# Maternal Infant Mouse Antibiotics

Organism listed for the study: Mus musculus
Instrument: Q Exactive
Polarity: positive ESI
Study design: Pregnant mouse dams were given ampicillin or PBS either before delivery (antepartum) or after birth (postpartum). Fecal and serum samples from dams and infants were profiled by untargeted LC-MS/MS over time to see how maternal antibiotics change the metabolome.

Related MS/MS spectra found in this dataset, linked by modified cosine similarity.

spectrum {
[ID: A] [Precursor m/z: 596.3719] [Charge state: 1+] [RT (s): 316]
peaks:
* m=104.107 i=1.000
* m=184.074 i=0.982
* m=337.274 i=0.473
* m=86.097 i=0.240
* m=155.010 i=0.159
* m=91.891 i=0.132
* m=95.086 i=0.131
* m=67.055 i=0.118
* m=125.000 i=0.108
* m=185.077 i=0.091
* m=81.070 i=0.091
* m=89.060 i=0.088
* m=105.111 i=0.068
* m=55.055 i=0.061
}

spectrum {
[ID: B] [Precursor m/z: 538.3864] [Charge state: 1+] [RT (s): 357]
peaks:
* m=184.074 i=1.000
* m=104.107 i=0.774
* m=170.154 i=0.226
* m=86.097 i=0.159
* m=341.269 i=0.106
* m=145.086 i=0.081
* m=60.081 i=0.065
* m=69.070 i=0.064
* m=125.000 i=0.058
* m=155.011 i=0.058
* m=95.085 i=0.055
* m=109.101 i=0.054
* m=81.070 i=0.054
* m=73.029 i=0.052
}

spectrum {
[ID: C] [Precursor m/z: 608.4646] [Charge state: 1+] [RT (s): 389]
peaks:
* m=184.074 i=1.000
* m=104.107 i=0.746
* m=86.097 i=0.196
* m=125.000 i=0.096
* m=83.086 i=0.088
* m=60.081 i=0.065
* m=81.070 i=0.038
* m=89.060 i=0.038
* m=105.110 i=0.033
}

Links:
C - A: 12.093 (+H12)
C - B: 70.078 (+C5H10)

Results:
C: Lipid: LPC 24:0 (C32H66NO7P, [M+H]+).
A: Level 3: LPC 24:6 | C32H54NO7P | [M+H]+.
B: LPC 19:0, C27H56NO7P, [M+H]+; lysophosphatidylcholine by its class-specific fragments.
